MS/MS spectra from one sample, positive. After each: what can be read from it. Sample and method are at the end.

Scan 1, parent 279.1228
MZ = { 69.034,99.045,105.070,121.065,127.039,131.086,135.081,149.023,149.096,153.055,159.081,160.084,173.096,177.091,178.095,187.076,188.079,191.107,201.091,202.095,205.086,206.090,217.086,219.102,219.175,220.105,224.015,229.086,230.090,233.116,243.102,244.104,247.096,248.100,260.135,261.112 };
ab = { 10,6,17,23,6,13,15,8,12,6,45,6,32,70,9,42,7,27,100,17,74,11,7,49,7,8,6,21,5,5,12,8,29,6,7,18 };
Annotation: Likely formula C15H18O5 ([M+H]+, ion C15H19O5+). Retention 7.0 min.
Fragment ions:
69.034 C4H5O+
99.045 C5H7O2+
105.070 C8H9+
121.065 C8H9O+
127.039 C6H7O3+
131.086 C10H11+
135.081 C9H11O+
149.023 C8H5O3+
149.096 C10H13O+
153.055 C8H9O3+
159.081 C11H11O+
173.096 C12H13O+
177.091 C11H13O2+
187.076 C12H11O2+ loss of C3H8O3
191.107 C12H15O2+ loss of C3H4O3
201.091 C13H13O2+ loss of C2H6O3
205.086 C12H13O3+ loss of C3H6O2
217.086 C13H13O3+ loss of C2H6O2
219.102 C13H15O3+ loss of C2H4O2
229.086 C14H13O3+ loss of CH6O2
243.102 C15H15O3+ loss of 2 H2O
247.096 C14H15O4+ loss of CH4O
261.112 C15H17O4+ loss of H2O

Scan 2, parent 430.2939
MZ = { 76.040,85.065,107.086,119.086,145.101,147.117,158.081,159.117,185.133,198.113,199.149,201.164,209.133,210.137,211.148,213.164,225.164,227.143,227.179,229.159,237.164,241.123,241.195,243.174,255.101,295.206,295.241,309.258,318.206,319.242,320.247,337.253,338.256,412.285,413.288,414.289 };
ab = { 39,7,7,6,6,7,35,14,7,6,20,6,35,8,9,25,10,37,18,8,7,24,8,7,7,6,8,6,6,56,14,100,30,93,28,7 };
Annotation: Composition C26H40NO4+; not identified further. Class: Steroids and steroid derivatives. Retention 7.3 min.
Fragment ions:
76.040 C2H6NO2+
85.065 C5H9O+
107.086 C8H11+
119.086 C9H11+
145.101 C11H13+
147.117 C11H15+
158.081 C7H12NO3+
159.117 C12H15+
185.133 C14H17+
198.113 C10H16NO3+
199.149 C15H19+
201.164 C15H21+
209.133 C16H17+
211.148 C16H19+
213.164 C16H21+
225.164 C17H21+
227.143 C16H19O+
227.179 C17H23+
229.159 C16H21O+
237.164 C18H21+
241.123 C16H17O2+
241.195 C18H25+
243.174 C17H23O+
295.206 C21H27O+
309.258 C23H33+
318.206 C19H28NO3+
319.242 C24H31+
337.253 C24H33O+ loss of C2H7NO3
412.285 C26H38NO3+ loss of H2O

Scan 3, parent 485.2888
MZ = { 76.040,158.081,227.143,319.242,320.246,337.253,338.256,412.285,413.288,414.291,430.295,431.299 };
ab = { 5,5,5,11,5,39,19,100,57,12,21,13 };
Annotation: Composition C27H42NaO6+; not identified further. Another ion of the same compound would help confirm this. Retention 7.2 min.
Fragment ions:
227.143 C16H19O+
319.242 C24H31+
412.285 C23H40O6+•

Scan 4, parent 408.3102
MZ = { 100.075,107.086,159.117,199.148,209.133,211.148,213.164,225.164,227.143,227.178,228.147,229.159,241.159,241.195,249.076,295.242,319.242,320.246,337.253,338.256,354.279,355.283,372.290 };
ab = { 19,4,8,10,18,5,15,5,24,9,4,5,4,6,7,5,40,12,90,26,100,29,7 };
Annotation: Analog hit: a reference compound | CC(CCC(=O)OCCN)C1CCC2C3C(O)CC4CC(O)CCC4(C)C3CC(O)C12C | [M+H]+ | delta -44.0262 | -C2H4O. 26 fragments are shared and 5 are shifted. That gives C24H41NO4 ([M+H]+). Treat the relationship as a lead only. Retention 7.3 min.
Fragment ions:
100.075 C5H10NO+
107.086 C8H11+
159.117 C12H15+
199.148 C15H19+
209.133 C16H17+
211.148 C16H19+
213.164 C16H21+
295.242 C22H31+
319.242 C24H31+ loss of H11NO4
337.253 C24H33O+ loss of H9NO3
354.279 C24H36NO+ loss of 3 H2O
372.290 C24H38NO2+ loss of 2 H2O

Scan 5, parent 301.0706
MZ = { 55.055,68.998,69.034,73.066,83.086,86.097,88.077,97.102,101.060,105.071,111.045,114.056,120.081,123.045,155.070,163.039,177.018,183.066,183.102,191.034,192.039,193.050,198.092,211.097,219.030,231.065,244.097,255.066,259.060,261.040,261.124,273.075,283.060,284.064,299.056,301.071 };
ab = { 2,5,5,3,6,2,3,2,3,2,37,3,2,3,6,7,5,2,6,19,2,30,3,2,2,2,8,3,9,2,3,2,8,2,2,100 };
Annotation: Composition C16H13O6+; not identified further. Retention 7.0 min.
Fragment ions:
55.055 C4H7+
68.998 C3HO2+
69.034 C4H5O+
105.071 C8H9+
111.045 C6H7O2+
123.045 C7H7O2+
163.039 C9H7O3+
177.018 C9H5O4+
191.034 C10H7O4+
193.050 C10H9O4+
219.030 C11H7O5+ loss of C5H6O
231.065 C13H11O4+ loss of C3H2O2
255.066 C15H11O4+ loss of CH2O2
259.060 C14H11O5+ loss of C2H2O
261.040 C13H9O6+ loss of C3H4
283.060 C16H11O5+ loss of H2O
301.071 C16H13O6+ (precursor)

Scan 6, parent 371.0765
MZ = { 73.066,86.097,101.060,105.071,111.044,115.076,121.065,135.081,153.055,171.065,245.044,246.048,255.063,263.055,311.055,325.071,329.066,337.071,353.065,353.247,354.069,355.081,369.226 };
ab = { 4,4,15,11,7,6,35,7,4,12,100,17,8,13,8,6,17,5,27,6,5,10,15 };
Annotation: Best ion formula, uncertain: C19H15O8+. Retention 7.2 min.
Fragment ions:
105.071 C8H9+
111.044 C6H7O2+
121.065 C8H9O+
153.055 C8H9O3+
245.044 C13H9O5+
263.055 C13H11O6+
311.055 C17H11O6+ loss of C2H4O2
325.071 C18H13O6+ loss of CH2O2
329.066 C17H13O7+ loss of C2H2O
353.065 C19H13O7+ loss of H2O

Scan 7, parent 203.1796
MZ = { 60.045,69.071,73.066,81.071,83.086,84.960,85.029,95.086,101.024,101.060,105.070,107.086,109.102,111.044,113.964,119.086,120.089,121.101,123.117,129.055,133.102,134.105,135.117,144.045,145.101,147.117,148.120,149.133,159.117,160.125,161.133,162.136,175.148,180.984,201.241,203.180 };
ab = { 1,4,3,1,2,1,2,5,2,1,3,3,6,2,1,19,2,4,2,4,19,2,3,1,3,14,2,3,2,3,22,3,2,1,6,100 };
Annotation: Composition C15H23+; not identified further. Retention 7.1 min.
Fragment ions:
69.071 C5H9+
81.071 C6H9+
83.086 C6H11+
95.086 C7H11+
105.070 C8H9+ loss of C7H14
107.086 C8H11+ loss of C7H12
109.102 C8H13+ loss of C7H10
119.086 C9H11+ loss of C6H12
121.101 C9H13+ loss of C6H10
123.117 C9H15+ loss of C6H8
133.102 C10H13+ loss of C5H10
135.117 C10H15+ loss of C5H8
145.101 C11H13+ loss of C4H10
147.117 C11H15+ loss of C4H8
149.133 C11H17+ loss of C4H6
159.117 C12H15+ loss of C3H8
160.125 C12H16+•
161.133 C12H17+ loss of C3H6
175.148 C13H19+ loss of C2H4
203.180 C15H23+ (precursor)

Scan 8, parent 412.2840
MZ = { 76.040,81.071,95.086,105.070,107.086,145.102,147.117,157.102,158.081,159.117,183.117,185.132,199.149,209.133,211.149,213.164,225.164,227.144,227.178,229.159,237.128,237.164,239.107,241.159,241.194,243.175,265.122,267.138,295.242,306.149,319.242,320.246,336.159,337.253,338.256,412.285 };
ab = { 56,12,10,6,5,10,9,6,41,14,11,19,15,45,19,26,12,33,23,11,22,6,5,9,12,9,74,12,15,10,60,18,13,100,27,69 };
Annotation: Composition C26H38NO3+; not identified further. Another ion of the same compound would help confirm this. Retention 7.4 min.
Fragment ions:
76.040 C2H6NO2+
81.071 C6H9+
95.086 C7H11+
105.070 C8H9+
107.086 C8H11+
145.102 C11H13+
147.117 C11H15+
157.102 C12H13+
158.081 C7H12NO3+
159.117 C12H15+
183.117 C14H15+
185.132 C14H17+
199.149 C15H19+
209.133 C16H17+
211.149 C16H19+
213.164 C16H21+
225.164 C17H21+
227.144 C16H19O+
229.159 C16H21O+
237.128 C17H17O+
237.164 C18H21+
239.107 C16H15O2+
241.159 C17H21O+
243.175 C17H23O+
267.138 C18H19O2+
295.242 C22H31+
319.242 C24H31+ loss of C2H7NO3
337.253 C24H33O+ loss of C2H5NO2
412.285 C26H38NO3+ (precursor)

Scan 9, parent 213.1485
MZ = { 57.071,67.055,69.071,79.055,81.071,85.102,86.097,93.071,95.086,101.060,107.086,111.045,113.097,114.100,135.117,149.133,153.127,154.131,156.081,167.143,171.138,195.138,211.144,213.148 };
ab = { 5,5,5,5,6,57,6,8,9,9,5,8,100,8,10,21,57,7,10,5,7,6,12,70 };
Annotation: Composition C12H21O3+; not identified further. Retention 7.1 min.
Fragment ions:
57.071 C4H9+
67.055 C5H7+
69.071 C5H9+
79.055 C6H7+
81.071 C6H9+
85.102 C6H13+
93.071 C7H9+
95.086 C7H11+
101.060 C5H9O2+
107.086 C8H11+
111.045 C6H7O2+
113.097 C7H13O+
135.117 C10H15+ loss of C2H6O3
149.133 C11H17+ loss of CH2O2 + H2O
153.127 C10H17O+ loss of C2H4O2
167.143 C11H19O+ loss of CH2O2
171.138 C10H19O2+ loss of C2H2O
195.138 C12H19O2+ loss of H2O

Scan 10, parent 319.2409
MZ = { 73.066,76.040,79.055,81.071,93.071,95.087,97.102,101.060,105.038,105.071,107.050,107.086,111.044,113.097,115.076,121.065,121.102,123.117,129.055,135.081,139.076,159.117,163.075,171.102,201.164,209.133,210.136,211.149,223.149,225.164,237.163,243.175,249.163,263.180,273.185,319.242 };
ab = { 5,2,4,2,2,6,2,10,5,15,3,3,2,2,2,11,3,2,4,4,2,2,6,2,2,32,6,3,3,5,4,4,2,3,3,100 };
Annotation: Composition C24H31+; not identified further. May be an in-source fragment. Retention 7.3 min.
Fragment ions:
79.055 C6H7+
81.071 C6H9+
93.071 C7H9+
95.087 C7H11+
97.102 C7H13+
105.071 C8H9+
107.086 C8H11+
121.102 C9H13+
123.117 C9H15+
159.117 C12H15+
201.164 C15H21+
209.133 C16H17+
211.149 C16H19+
223.149 C17H19+ loss of C7H12
225.164 C17H21+ loss of C7H10
237.163 C18H21+ loss of C6H10
263.180 C20H23+ loss of C4H8
319.242 C24H31+ (precursor)

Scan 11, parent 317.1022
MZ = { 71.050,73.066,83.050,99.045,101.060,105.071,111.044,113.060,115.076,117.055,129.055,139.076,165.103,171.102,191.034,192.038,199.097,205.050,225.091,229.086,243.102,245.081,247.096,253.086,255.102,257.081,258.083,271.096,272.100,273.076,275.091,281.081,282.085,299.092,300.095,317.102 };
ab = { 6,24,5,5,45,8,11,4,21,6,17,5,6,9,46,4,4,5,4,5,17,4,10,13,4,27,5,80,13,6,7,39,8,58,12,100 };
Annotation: Likely formula C17H16O6 ([M+H]+, ion C17H17O6+). Retention 7.1 min.
Fragment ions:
71.050 C4H7O+
73.066 C4H9O+
83.050 C5H7O+
99.045 C5H7O2+
101.060 C5H9O2+
105.071 C8H9+
111.044 C6H7O2+
113.060 C6H9O2+
115.076 C6H11O2+
117.055 C5H9O3+
129.055 C6H9O3+
139.076 C8H11O2+
191.034 C10H7O4+
205.050 C11H9O4+
225.091 C15H13O2+ loss of C2H4O4
229.086 C14H13O3+ loss of C3H4O3
243.102 C15H15O3+ loss of C2H2O3
245.081 C14H13O4+ loss of C3H4O2
253.086 C16H13O3+ loss of CH2O2 + H2O
255.102 C16H15O3+ loss of CH2O3
257.081 C15H13O4+ loss of C2H4O2
271.096 C16H15O4+ loss of CH2O2
273.076 C15H13O5+ loss of C2H4O
281.081 C17H13O4+ loss of 2 H2O
299.092 C17H15O5+ loss of H2O
317.102 C17H17O6+ (precursor)

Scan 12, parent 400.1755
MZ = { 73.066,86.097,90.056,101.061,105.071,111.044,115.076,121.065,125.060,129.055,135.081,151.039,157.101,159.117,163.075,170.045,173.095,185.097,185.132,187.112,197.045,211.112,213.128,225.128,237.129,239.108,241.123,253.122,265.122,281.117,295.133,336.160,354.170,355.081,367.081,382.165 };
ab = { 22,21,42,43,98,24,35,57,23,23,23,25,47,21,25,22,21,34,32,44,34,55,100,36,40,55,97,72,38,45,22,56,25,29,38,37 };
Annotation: Likely formula C22H25NO6 ([M+H]+, ion C22H26NO6+). Retention 7.1 min.
Fragment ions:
73.066 C4H9O+
86.097 C5H12N+
90.056 C3H8NO2+
101.061 C5H9O2+
105.071 C8H9+
111.044 C6H7O2+
115.076 C6H11O2+
121.065 C8H9O+
125.060 C7H9O2+
129.055 C6H9O3+
135.081 C9H11O+
151.039 C8H7O3+
157.101 C12H13+
159.117 C12H15+
163.075 C10H11O2+
170.045 C7H8NO4+
185.097 C13H13O+
187.112 C13H15O+
197.045 C9H9O5+
211.112 C15H15O+
213.128 C15H17O+
225.128 C16H17O+
237.129 C17H17O+
239.108 C16H15O2+
241.123 C16H17O2+
253.122 C17H17O2+
265.122 C18H17O2+
281.117 C18H17O3+
295.133 C19H19O3+
336.160 C21H22NO3+ loss of CH2O2 + H2O
354.170 C21H24NO4+ loss of CH2O2
382.165 C22H24NO5+ loss of H2O

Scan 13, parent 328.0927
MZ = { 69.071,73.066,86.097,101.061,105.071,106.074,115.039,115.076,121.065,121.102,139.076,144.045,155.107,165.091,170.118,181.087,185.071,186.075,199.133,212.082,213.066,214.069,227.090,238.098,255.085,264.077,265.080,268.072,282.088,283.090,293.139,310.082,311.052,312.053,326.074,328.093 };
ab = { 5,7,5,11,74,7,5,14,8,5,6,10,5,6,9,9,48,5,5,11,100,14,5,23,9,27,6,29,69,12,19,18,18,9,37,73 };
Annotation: Likely formula C16H13N3O5 ([M+H]+, ion C16H14N3O5+). Retention 7.0 min.
Fragment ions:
105.071 C8H9+
115.039 C5H7O3+
121.065 C8H9O+
144.045 C9H6NO+
185.071 C11H9N2O+
212.082 C12H10N3O+
213.066 C12H9N2O2+
238.098 C14H12N3O+ loss of C2H2O4
264.077 C15H10N3O2+ loss of CH2O2 + H2O
268.072 C14H10N3O3+ loss of C2H4O2
282.088 C15H12N3O3+ loss of CH2O2
310.082 C16H12N3O4+ loss of H2O
328.093 C16H14N3O5+ (precursor)

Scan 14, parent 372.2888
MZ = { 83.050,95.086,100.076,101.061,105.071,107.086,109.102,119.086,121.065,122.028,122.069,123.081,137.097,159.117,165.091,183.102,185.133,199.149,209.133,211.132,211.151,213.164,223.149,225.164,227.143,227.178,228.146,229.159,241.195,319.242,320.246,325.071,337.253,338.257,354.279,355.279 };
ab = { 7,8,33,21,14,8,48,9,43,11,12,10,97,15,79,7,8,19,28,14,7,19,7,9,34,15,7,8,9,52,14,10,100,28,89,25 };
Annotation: Best ion formula, uncertain: C24H38NO2+. Another ion of the same compound would help confirm this. Retention 7.4 min.
Fragment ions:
83.050 C5H7O+
95.086 C7H11+
100.076 C5H10NO+
101.061 C5H9O2+
105.071 C8H9+
107.086 C8H11+
109.102 C8H13+
119.086 C9H11+
121.065 C8H9O+
123.081 C8H11O+
137.097 C9H13O+
159.117 C12H15+
165.091 C10H13O2+
185.133 C14H17+
199.149 C15H19+
213.164 C16H21+
225.164 C17H21+
227.143 C16H19O+
229.159 C16H21O+
241.195 C18H25+
319.242 C24H31+ loss of 2 H2O + NH3
337.253 C24H33O+ loss of H2O + NH3
354.279 C24H36NO+ loss of H2O

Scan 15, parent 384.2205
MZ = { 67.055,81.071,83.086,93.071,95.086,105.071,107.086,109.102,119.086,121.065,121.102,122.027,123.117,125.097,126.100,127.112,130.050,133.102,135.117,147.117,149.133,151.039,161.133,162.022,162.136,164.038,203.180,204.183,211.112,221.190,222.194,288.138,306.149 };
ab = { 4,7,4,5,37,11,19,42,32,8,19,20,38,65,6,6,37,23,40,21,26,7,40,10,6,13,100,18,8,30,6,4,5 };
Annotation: The ion is best explained as C20H34NO4S+. Retention 7.1 min.
Fragment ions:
67.055 C5H7+
81.071 C6H9+
83.086 C6H11+
93.071 C7H9+
95.086 C7H11+
105.071 C8H9+
107.086 C8H11+
109.102 C8H13+
119.086 C9H11+
121.065 C8H9O+
121.102 C9H13+
122.027 C3H8NO2S+
123.117 C9H15+
125.097 C8H13O+
127.112 C8H15O+
130.050 C5H8NO3+
133.102 C10H13+
135.117 C10H15+
147.117 C11H15+
149.133 C11H17+
151.039 C8H7O3+
161.133 C12H17+
162.022 C5H8NO3S+
164.038 C5H10NO3S+
203.180 C15H23+
211.112 C15H15O+
221.190 C15H25O+

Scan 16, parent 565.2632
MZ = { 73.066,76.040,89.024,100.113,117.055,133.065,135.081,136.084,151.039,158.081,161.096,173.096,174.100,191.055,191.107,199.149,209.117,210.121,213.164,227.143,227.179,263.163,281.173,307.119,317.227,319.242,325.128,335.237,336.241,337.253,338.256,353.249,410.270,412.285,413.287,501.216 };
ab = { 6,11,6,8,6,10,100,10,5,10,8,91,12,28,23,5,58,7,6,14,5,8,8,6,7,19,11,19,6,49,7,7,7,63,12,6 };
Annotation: Likely formula C29H40O11 ([M+H]+, ion C29H41O11+). Class: Benzene and substituted derivatives. Retention 7.4 min.
Fragment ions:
73.066 C4H9O+
89.024 C3H5O3+
117.055 C5H9O3+
133.065 C9H9O+
135.081 C9H11O+
151.039 C8H7O3+
161.096 C11H13O+
173.096 C12H13O+
191.055 C7H11O6+
191.107 C12H15O2+
199.149 C15H19+
209.117 C12H17O3+
213.164 C16H21+
227.143 C16H19O+
307.119 C16H19O6+
317.227 C24H29+
319.242 C24H31+
325.128 C16H21O7+
335.237 C24H31O+
337.253 C24H33O+
353.249 C24H33O2+

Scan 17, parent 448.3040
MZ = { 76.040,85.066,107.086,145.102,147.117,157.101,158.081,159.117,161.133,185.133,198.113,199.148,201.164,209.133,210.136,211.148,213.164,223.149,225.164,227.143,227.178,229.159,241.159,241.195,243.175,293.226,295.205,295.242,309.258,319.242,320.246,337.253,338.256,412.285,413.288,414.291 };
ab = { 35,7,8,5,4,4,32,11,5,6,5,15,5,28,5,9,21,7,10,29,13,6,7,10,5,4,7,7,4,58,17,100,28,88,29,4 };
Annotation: C26H43NO6, seen as [M+H-H2O]+. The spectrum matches glycocholic acid, CC(CCC(=O)NCC(=O)O)C1CCC2C3C(O)CC4CC(O)CCC4(C)C3CC(O)C12C (MSI level 2). Retention 7.3 min.
Fragment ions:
76.040 C2H6NO2+
85.066 C5H9O+
107.086 C8H11+
145.102 C11H13+
147.117 C11H15+
157.101 C12H13+
158.081 C7H12NO3+ (piece *C(C)CCC(=O)NCC(=O)O)
159.117 C12H15+
161.133 C12H17+
185.133 C14H17+
198.113 C10H16NO3+
199.148 C15H19+
201.164 C15H21+
209.133 C16H17+
211.148 C16H19+
213.164 C16H21+
223.149 C17H19+
225.164 C17H21+
227.143 C16H19O+
229.159 C16H21O+
241.159 C17H21O+
241.195 C18H25+
295.242 C22H31+
309.258 C23H33+
319.242 C24H31+
337.253 C24H33O+
412.285 C26H38NO3+ loss of 2 H2O

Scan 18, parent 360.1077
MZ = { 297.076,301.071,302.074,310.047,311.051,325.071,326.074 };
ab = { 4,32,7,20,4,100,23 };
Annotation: Best ion formula, uncertain: C18H18NO7+. Retention 7.0 min.
Fragment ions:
297.076 C17H13O5+ loss of CH5NO2
301.071 C16H13O6+ loss of C2H5NO
310.047 C17H10O6+•
325.071 C18H13O6+ loss of H2O + NH3

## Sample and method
Organism or sample type: Fusarium fujikuroi
Acquired on: Q Exactive
Sample metadata: material: culture extract; treatment: unconditioned medium control; medium: low-nitrogen ICI medium (6 mM NH4NO3)
Study: Fusarium
